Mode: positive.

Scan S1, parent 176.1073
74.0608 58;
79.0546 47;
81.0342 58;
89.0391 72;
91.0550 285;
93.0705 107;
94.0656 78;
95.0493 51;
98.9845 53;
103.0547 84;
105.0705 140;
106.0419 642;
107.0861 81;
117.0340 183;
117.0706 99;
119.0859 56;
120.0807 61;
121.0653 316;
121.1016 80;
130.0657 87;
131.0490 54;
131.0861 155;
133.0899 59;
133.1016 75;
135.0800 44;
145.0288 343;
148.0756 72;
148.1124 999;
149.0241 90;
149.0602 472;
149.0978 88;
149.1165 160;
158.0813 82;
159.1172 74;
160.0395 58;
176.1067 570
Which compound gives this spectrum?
Composition C11H14NO+; not identified further. Observed at 8.3 min.
Fragment ions: 176.1067 C11H14NO+ (precursor) | 149.0978 C10H13O+ (HCN lost) | 148.1124 C10H14N+ (CO lost) | 148.0756 C9H10NO+ (C2H4 lost) | 133.1016 C10H13+ (HNCO lost) | 131.0861 C10H11+ (CH3NO lost) | 131.0490 C9H7O+ (C2H7N lost) | 130.0657 C9H8N+ (C2H6O lost) | 121.1016 C9H13+ (C2HNO lost) | 121.0653 C8H9O+ (C3H5N lost) | 120.0807 C8H10N+ (C3H4O lost) | 119.0859 C9H11+ (C2H3NO lost) | 117.0706 C9H9+ (C2H5NO lost) | 117.0340 C8H5O+ (C3H9N lost) | 107.0861 C8H11+ (C3H3NO lost) | 106.0419 C7H6O+• | 105.0705 C8H9+ (C3H5NO lost) | 103.0547 C8H7+ (C3H7NO lost) | 95.0493 C6H7O+ (C5H7N lost) | 94.0656 C6H8N+ (C5H6O lost) | 93.0705 C7H9+ (C4H5NO lost) | 91.0550 C7H7+ (C4H7NO lost) | 89.0391 C7H5+ (C4H9NO lost) | 81.0342 C5H5O+ (C6H9N lost) | 79.0546 C6H7+ (C5H7NO lost) | 74.0608 C3H8NO+

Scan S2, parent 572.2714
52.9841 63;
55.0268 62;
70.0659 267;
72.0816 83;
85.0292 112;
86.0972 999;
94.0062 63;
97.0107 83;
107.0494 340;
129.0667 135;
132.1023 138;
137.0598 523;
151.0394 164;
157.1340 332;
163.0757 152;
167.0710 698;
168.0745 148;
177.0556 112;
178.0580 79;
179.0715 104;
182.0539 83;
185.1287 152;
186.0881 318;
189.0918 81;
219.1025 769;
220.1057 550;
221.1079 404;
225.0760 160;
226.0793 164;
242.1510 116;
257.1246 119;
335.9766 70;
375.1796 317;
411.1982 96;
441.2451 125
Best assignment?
Composition C27H42NO12+; not identified further. Observed at 8.6 min.
Fragment ions: 257.1246 C9H21O8+ | 226.0793 C18H10+• | 225.0760 C11H13O5+ | 219.1025 C13H15O3+ | 189.0918 C12H13O2+ | 179.0715 C10H11O3+ | 177.0556 C10H9O3+ | 167.0710 C9H11O3+ | 163.0757 C10H11O2+ | 151.0394 C8H7O3+ | 137.0598 C8H9O2+ | 107.0494 C7H7O+ | 85.0292 C4H5O2+

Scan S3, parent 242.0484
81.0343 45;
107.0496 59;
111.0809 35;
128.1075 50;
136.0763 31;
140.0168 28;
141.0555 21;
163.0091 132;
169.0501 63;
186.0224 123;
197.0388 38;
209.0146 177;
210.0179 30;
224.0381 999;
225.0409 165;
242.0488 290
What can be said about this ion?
C10H12NO4S+ fits the precursor and fragments; [M+H]+ of C10H11NO4S. Structure not assigned. Observed at 8.3 min.
Fragment ions: 242.0488 C10H12NO4S+ (precursor) | 224.0381 C10H10NO3S+ (H2O lost) | 209.0146 C9H7NO3S+• | 186.0224 C7H8NO3S+ (C3H4O lost) | 169.0501 C8H9O4+ (C2H3NS lost) | 163.0091 C8H5NOS+• | 107.0496 C7H7O+ | 81.0343 C5H5O+

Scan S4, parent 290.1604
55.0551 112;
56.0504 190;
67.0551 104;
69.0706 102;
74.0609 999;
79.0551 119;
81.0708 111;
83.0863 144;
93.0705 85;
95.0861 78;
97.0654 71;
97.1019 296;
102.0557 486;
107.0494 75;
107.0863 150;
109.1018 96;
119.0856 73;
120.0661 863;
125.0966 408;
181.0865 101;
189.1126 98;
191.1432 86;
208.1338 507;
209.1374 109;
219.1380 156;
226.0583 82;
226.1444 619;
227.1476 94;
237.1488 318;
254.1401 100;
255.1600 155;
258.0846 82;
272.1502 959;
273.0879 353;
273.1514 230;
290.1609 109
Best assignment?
Ion C13H24NO6+, likely [M+H]+ of C13H23NO6; structure open. Observed at 8.6 min.
Fragment ions: 290.1609 C13H24NO6+ (precursor) | 272.1502 C13H22NO5+ (H2O lost) | 254.1401 C13H20NO4+ (2 H2O lost) | 226.1444 C12H20NO3+ (CH2O2 + H2O lost) | 208.1338 C12H18NO2+ (CH6O4 lost) | 189.1126 C9H17O4+ | 181.0865 C10H13O3+ | 125.0966 C8H13O+ | 120.0661 C4H10NO3+ | 119.0856 C9H11+ | 109.1018 C8H13+ | 107.0863 C8H11+ | 107.0494 C7H7O+ | 102.0557 C4H8NO2+ | 97.1019 C7H13+ | 97.0654 C6H9O+ | 95.0861 C7H11+ | 93.0705 C7H9+ | 83.0863 C6H11+ | 81.0708 C6H9+ | 79.0551 C6H7+ | 74.0609 C3H8NO+ | 69.0706 C5H9+ | 67.0551 C5H7+ | 56.0504 C3H6N+ | 55.0551 C4H7+
Ranked candidates for C13H23NO6 [M+H]+: CC(O)C(NC(=O)CCCCCCCC(=O)O)C(=O)O (in silico): 0.15 | none of these: 0.85

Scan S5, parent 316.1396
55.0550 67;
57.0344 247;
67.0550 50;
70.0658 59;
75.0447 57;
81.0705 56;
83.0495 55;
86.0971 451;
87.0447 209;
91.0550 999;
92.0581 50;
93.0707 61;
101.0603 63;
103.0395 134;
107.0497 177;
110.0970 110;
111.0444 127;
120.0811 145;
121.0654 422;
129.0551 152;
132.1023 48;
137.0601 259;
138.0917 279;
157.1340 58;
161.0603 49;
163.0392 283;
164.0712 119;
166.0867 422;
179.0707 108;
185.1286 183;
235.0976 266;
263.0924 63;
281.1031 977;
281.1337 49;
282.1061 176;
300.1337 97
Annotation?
Composition C14H22NO7+; not identified further. Observed at 8.5 min.
Fragment ions: 281.1031 C14H17O6+ (H2O + NH3 lost) | 263.0924 C14H15O5+ (2 H2O + NH3 lost) | 235.0976 C13H15O4+ (CH7NO3 lost) | 179.0707 C10H11O3+ | 166.0867 C9H12NO2+ | 164.0712 C9H10NO2+ | 163.0392 C9H7O3+ | 161.0603 C10H9O2+ | 137.0601 C8H9O2+ | 129.0551 C6H9O3+ | 121.0654 C8H9O+ | 111.0444 C6H7O2+ | 107.0497 C7H7O+ | 103.0395 C4H7O3+ | 101.0603 C5H9O2+ | 93.0707 C7H9+ | 91.0550 C7H7+ | 87.0447 C4H7O2+ | 83.0495 C5H7O+ | 81.0705 C6H9+ | 75.0447 C3H7O2+ | 67.0550 C5H7+ | 57.0344 C3H5O+ | 55.0550 C4H7+

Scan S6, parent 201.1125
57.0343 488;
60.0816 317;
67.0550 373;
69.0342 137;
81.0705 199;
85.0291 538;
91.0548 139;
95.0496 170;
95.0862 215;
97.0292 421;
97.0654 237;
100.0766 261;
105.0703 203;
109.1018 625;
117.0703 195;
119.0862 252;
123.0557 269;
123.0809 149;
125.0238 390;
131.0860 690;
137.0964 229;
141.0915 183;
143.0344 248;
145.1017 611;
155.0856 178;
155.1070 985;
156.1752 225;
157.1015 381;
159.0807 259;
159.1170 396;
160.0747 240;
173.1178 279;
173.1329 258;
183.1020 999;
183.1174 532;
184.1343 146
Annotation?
Composition C10H17O4+; not identified further. Observed at 8.1 min.
Fragment ions: 183.1020 C10H15O3+ (H2O lost) | 173.1178 C9H17O3+ (CO lost) | 155.1070 C9H15O2+ (CH2O2 lost) | 143.0344 C6H7O4+ (C4H10 lost) | 141.0915 C8H13O2+ (C2H4O2 lost) | 137.0964 C9H13O+ (CH2O2 + H2O lost) | 123.0809 C8H11O+ (C2H6O3 lost) | 119.0862 C9H11+ (CH6O4 lost) | 117.0703 C9H9+ (CH8O4 lost) | 109.1018 C8H13+ (C2H4O4 lost) | 105.0703 C8H9+ (C2H8O4 lost) | 97.0654 C6H9O+ | 97.0292 C5H5O2+ | 95.0862 C7H11+ | 95.0496 C6H7O+ | 91.0548 C7H7+ | 85.0291 C4H5O2+ | 81.0705 C6H9+ | 69.0342 C4H5O+ | 67.0550 C5H7+ | 57.0343 C3H5O+

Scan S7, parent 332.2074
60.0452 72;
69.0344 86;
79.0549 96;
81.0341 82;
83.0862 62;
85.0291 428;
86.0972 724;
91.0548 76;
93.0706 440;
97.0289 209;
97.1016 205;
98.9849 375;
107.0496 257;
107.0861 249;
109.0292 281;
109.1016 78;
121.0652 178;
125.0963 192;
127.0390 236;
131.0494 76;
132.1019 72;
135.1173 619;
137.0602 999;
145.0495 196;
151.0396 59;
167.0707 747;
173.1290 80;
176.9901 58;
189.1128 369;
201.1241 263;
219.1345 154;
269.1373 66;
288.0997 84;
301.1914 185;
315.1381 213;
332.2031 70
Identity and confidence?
Composition C16H30NO6+; not identified further. Observed at 8.5 min.
Fragment ions: 189.1128 C9H17O4+ | 167.0707 C9H11O3+ | 151.0396 C8H7O3+ | 145.0495 C6H9O4+ | 137.0602 C8H9O2+ | 135.1173 C10H15+ | 131.0494 C9H7O+ | 127.0390 C6H7O3+ | 125.0963 C8H13O+ | 121.0652 C8H9O+ | 109.1016 C8H13+ | 109.0292 C6H5O2+ | 107.0861 C8H11+ | 107.0496 C7H7O+ | 97.1016 C7H13+ | 97.0289 C5H5O2+ | 93.0706 C7H9+ | 91.0548 C7H7+ | 85.0291 C4H5O2+ | 83.0862 C6H11+ | 81.0341 C5H5O+ | 79.0549 C6H7+ | 69.0344 C4H5O+

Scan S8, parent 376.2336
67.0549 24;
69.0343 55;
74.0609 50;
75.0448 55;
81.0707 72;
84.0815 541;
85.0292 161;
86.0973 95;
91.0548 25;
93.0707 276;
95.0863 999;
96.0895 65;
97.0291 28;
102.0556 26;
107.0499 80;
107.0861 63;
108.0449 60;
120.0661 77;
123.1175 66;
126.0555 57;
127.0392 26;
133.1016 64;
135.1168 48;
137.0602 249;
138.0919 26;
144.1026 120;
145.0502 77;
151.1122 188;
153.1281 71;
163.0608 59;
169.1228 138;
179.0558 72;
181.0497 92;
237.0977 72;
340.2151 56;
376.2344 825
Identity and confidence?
Tentative composition C18H34NO7+. Observed at 8.2 min.
Fragment ions: 376.2344 C18H34NO7+ (precursor) | 237.0977 C9H17O7+ | 181.0497 C9H9O4+ | 179.0558 C6H11O6+ | 169.1228 C10H17O2+ | 163.0608 C6H11O5+ | 153.1281 C10H17O+ | 151.1122 C10H15O+ | 145.0502 C6H9O4+ | 144.1026 C7H14NO2+ | 137.0602 C8H9O2+ | 135.1168 C10H15+ | 133.1016 C10H13+ | 126.0555 C6H8NO2+ | 123.1175 C9H15+ | 120.0661 C4H10NO3+ | 108.0449 C6H6NO+ | 107.0861 C8H11+ | 107.0499 C7H7O+ | 95.0863 C7H11+ | 93.0707 C7H9+ | 86.0973 C5H12N+ | 85.0292 C4H5O2+ | 84.0815 C5H10N+ | 81.0707 C6H9+ | 75.0448 C3H7O2+ | 74.0609 C3H8NO+ | 69.0343 C4H5O+

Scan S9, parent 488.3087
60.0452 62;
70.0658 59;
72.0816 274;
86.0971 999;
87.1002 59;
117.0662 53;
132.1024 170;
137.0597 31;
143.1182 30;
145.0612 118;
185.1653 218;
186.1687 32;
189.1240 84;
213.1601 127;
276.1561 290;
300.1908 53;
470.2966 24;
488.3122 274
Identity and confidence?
Ion C22H42N5O7+, likely [M+H]+ of C22H41N5O7; structure open. Observed at 8.2 min.
Fragment ions: 488.3122 C22H42N5O7+ (precursor) | 276.1561 C11H22N3O5+ | 213.1601 C11H21N2O2+ | 189.1240 C8H17N2O3+ | 185.1653 C10H21N2O+ | 145.0612 C5H9N2O3+ | 132.1024 C6H14NO2+ | 117.0662 C4H9N2O2+ | 86.0971 C5H12N+ | 72.0816 C4H10N+ | 70.0658 C4H8N+ | 60.0452 C2H6NO+

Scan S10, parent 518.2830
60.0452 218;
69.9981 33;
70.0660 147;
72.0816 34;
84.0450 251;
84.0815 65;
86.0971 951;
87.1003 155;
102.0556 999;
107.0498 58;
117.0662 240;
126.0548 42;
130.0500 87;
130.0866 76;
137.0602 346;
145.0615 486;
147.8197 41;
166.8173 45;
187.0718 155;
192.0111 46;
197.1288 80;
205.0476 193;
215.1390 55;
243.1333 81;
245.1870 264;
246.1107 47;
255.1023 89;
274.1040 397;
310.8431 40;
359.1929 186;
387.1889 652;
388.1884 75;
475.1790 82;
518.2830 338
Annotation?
Ion C22H40N5O9+, likely [M+H]+ of C22H39N5O9; structure open. Observed at 8.3 min.
Fragment ions: 518.2830 C22H40N5O9+ (precursor) | 388.1884 C20H26N3O5+ | 387.1889 C16H27N4O7+ | 274.1040 C10H16N3O6+ | 255.1023 C16H15O3+ | 245.1870 C12H25N2O3+ | 197.1288 C10H17N2O2+ | 187.0718 C7H11N2O4+ | 145.0615 C5H9N2O3+ | 137.0602 C8H9O2+ | 130.0866 C6H12NO2+ | 130.0500 C5H8NO3+ | 126.0548 C6H8NO2+ | 117.0662 C4H9N2O2+ | 107.0498 C7H7O+ | 102.0556 C4H8NO2+ | 86.0971 C5H12N+ | 84.0815 C5H10N+ | 84.0450 C4H6NO+ | 70.0660 C4H8N+ | 60.0452 C2H6NO+

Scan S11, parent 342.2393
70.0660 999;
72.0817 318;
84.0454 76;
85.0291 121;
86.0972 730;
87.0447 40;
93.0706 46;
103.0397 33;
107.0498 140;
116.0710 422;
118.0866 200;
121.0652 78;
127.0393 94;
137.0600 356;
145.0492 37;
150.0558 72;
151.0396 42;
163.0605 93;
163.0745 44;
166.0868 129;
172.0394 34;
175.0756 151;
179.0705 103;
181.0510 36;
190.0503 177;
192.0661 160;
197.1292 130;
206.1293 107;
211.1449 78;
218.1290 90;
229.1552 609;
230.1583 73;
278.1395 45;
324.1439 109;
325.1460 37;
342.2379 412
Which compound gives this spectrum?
Ion C17H32N3O4+, likely [M+H]+ of C17H31N3O4; structure open. Observed at 8.6 min.
Fragment ions: 342.2379 C17H32N3O4+ (precursor) | 229.1552 C11H21N2O3+ | 211.1449 C11H19N2O2+ | 197.1292 C10H17N2O2+ | 179.0705 C10H11O3+ | 175.0756 C11H11O2+ | 166.0868 C9H12NO2+ | 151.0396 C8H7O3+ | 150.0558 C8H8NO2+ | 137.0600 C8H9O2+ | 127.0393 C6H7O3+ | 121.0652 C8H9O+ | 118.0866 C5H12NO2+ | 116.0710 C5H10NO2+ | 107.0498 C7H7O+ | 93.0706 C7H9+ | 87.0447 C4H7O2+ | 86.0972 C5H12N+ | 85.0291 C4H5O2+ | 84.0454 C4H6NO+ | 72.0817 C4H10N+ | 70.0660 C4H8N+

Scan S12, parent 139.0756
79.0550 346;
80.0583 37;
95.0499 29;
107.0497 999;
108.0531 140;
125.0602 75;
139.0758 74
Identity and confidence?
Ion C8H11O2+, likely [M+H]+ of C8H10O2; structure open. Observed at 8.2 min.
Fragment ions: 139.0758 C8H11O2+ (precursor) | 125.0602 C7H9O2+ (CH2 lost) | 107.0497 C7H7O+ (CH4O lost) | 79.0550 C6H7+ (C2H4O2 lost)
Ranked candidates for C8H10O2 [M+H]+: Creosol, COc1cc(C)ccc1O: 0.40 | 2-Methoxy-5-methylphenol, COc1ccc(C)cc1O: 0.09 | 2-methoxy-6-methylphenol, COc1cccc(C)c1O: 0.04 | 6-methoxy-5-methylcyclohexa-2,4-dien-1-one, COC1C(=O)C=CC=C1C: 0.04 | none of these: 0.43

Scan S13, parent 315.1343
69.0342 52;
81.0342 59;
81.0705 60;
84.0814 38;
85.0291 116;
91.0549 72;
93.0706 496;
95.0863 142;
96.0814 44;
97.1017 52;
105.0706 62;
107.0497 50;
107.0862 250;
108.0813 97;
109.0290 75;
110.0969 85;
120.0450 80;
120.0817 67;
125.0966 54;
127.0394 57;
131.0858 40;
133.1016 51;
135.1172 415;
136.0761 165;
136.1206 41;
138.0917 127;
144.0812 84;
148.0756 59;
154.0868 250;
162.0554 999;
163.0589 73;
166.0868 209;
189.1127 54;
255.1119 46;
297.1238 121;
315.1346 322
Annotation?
Tentative composition C17H19N2O4+. Observed at 8.6 min.
Fragment ions: 315.1346 C17H19N2O4+ (precursor) | 297.1238 C17H17N2O3+ (H2O lost) | 166.0868 C9H12NO2+ | 162.0554 C9H8NO2+ | 154.0868 C8H12NO2+ | 148.0756 C9H10NO+ | 144.0812 C10H10N+ | 138.0917 C8H12NO+ | 136.0761 C8H10NO+ | 135.1172 C10H15+ | 133.1016 C10H13+ | 131.0858 C10H11+ | 127.0394 C6H7O3+ | 125.0966 C8H13O+ | 120.0817 C8H10N+ | 120.0450 C7H6NO+ | 110.0969 C7H12N+ | 109.0290 C6H5O2+ | 108.0813 C7H10N+ | 107.0862 C8H11+ | 107.0497 C7H7O+ | 105.0706 C8H9+ | 97.1017 C7H13+ | 96.0814 C6H10N+ | 95.0863 C7H11+ | 93.0706 C7H9+ | 91.0549 C7H7+ | 85.0291 C4H5O2+ | 81.0705 C6H9+ | 81.0342 C5H5O+ | 69.0342 C4H5O+

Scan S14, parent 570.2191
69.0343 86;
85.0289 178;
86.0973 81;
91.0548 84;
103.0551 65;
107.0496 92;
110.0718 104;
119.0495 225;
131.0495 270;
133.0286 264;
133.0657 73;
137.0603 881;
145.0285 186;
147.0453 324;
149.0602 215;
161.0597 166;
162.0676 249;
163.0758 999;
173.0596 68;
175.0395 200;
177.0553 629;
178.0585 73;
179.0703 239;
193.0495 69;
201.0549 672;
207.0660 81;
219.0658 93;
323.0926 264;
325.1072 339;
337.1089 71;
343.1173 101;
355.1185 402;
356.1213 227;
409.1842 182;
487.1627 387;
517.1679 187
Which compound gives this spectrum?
Composition C26H36NO13+; not identified further. Observed at 8.2 min.
Fragment ions: 487.1627 C25H27O10+ (CH9NO3 lost) | 356.1213 C12H22NO11+ | 219.0658 C12H11O4+ | 207.0660 C11H11O4+ | 201.0549 C12H9O3+ | 193.0495 C10H9O4+ | 179.0703 C10H11O3+ | 177.0553 C10H9O3+ | 175.0395 C10H7O3+ | 173.0596 C11H9O2+ | 163.0758 C10H11O2+ | 162.0676 C10H10O2+• | 161.0597 C10H9O2+ | 149.0602 C9H9O2+ | 147.0453 C9H7O2+ | 145.0285 C9H5O2+ | 137.0603 C8H9O2+ | 133.0657 C9H9O+ | 133.0286 C8H5O2+ | 131.0495 C9H7O+ | 119.0495 C8H7O+ | 107.0496 C7H7O+ | 103.0551 C8H7+ | 91.0548 C7H7+ | 85.0289 C4H5O2+ | 69.0343 C4H5O+

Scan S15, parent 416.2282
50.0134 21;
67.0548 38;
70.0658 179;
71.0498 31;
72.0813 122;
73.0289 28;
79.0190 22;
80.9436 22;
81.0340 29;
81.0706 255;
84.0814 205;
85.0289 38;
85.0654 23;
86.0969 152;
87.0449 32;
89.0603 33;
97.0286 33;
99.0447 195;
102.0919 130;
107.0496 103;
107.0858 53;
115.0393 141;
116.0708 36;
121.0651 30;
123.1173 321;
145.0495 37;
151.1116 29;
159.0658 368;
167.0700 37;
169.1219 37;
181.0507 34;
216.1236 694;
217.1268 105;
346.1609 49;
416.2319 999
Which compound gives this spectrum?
Ion C20H34NO8+, likely [M+H]+ of C20H33NO8; structure open. Observed at 8.2 min.
Fragment ions: 416.2319 C20H34NO8+ (precursor) | 216.1236 C10H18NO4+ | 181.0507 C9H9O4+ | 159.0658 C7H11O4+ | 151.1116 C10H15O+ | 145.0495 C6H9O4+ | 123.1173 C9H15+ | 121.0651 C8H9O+ | 116.0708 C5H10NO2+ | 115.0393 C5H7O3+ | 107.0858 C8H11+ | 107.0496 C7H7O+ | 102.0919 C5H12NO+ | 99.0447 C5H7O2+ | 97.0286 C5H5O2+ | 89.0603 C4H9O2+ | 87.0449 C4H7O2+ | 86.0969 C5H12N+ | 85.0289 C4H5O2+ | 84.0814 C5H10N+ | 81.0706 C6H9+ | 81.0340 C5H5O+ | 72.0813 C4H10N+ | 71.0498 C4H7O+ | 70.0658 C4H8N+ | 67.0548 C5H7+
Ranked candidates for C20H33NO8 [M+H]+: COC(=O)CCC(=O)OCCN1C(C)(C)CC(OC(=O)CCC(=O)O)CC1(C)C (in silico): 0.18 | none of these: 0.82

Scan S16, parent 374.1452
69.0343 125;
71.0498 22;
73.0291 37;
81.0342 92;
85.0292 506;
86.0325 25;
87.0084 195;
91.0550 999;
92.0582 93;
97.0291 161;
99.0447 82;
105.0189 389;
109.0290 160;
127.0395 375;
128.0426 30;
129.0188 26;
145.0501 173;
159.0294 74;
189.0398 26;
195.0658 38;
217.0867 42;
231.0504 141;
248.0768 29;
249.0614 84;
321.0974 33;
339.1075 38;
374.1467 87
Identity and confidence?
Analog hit: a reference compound | Cc1cc(OC2OC(COC(=O)CC(=O)O)C(O)C(O)C2O)c(C(C)C)cc1O | [M+NH4]+ | delta -58.0419 | -C3H6O. That gives C16H20O9 ([M+NH4]+). The formula is firmer than the structure. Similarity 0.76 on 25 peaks. Observed at 8.7 min.
Fragment ions: 374.1467 C16H24NO9+ (precursor) | 231.0504 C9H11O7+ | 189.0398 C7H9O6+ | 159.0294 C6H7O5+ | 145.0501 C6H9O4+ | 129.0188 C5H5O4+ | 127.0395 C6H7O3+ | 109.0290 C6H5O2+ | 105.0189 C3H5O4+ | 99.0447 C5H7O2+ | 97.0291 C5H5O2+ | 91.0550 C7H7+ | 87.0084 C3H3O3+ | 85.0292 C4H5O2+ | 81.0342 C5H5O+ | 73.0291 C3H5O2+ | 71.0498 C4H7O+ | 69.0343 C4H5O+

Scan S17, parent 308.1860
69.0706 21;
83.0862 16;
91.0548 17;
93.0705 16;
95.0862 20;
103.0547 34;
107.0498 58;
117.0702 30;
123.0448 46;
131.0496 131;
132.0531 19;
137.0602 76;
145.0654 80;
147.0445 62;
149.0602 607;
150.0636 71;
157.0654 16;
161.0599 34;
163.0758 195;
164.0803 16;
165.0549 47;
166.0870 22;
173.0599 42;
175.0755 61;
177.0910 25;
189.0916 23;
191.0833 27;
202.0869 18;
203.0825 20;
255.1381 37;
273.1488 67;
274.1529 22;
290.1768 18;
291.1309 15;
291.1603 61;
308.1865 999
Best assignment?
Composition C17H26NO4+; not identified further. Observed at 8.4 min.
Fragment ions: 308.1865 C17H26NO4+ (precursor) | 291.1603 C17H23O4+ (NH3 lost) | 177.0910 C11H13O2+ | 175.0755 C11H11O2+ | 165.0549 C9H9O3+ | 163.0758 C10H11O2+ | 161.0599 C10H9O2+ | 149.0602 C9H9O2+ | 147.0445 C9H7O2+ | 145.0654 C10H9O+ | 137.0602 C8H9O2+ | 131.0496 C9H7O+ | 123.0448 C7H7O2+ | 117.0702 C9H9+ | 107.0498 C7H7O+ | 103.0547 C8H7+

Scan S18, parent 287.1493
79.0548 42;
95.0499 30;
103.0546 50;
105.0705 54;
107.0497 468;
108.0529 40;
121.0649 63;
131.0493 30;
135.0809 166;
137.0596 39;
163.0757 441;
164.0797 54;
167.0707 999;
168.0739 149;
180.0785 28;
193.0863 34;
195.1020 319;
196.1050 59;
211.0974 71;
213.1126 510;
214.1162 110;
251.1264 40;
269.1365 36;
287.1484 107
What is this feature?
Ion C14H23O6+, likely [M+H]+ of C14H22O6; structure open. Observed at 8.3 min.
Fragment ions: 287.1484 C14H23O6+ (precursor) | 213.1126 C11H17O4+ (C3H6O2 lost) | 211.0974 C11H15O4+ (C3H8O2 lost) | 195.1020 C11H15O3+ (C3H8O3 lost) | 167.0707 C9H11O3+ | 135.0809 C9H11O+ | 121.0649 C8H9O+ | 107.0497 C7H7O+ | 105.0705 C8H9+ | 103.0546 C8H7+ | 79.0548 C6H7+
Ranked candidates for C14H22O6 [M+H]+: COc1cc(CCCO)cc(OC)c1OC(CO)CO: 0.14 | none of these: 0.86

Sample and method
Species: Cyrtopodium glutiniferum
Acquired on: Q Exactive Plus
Preparation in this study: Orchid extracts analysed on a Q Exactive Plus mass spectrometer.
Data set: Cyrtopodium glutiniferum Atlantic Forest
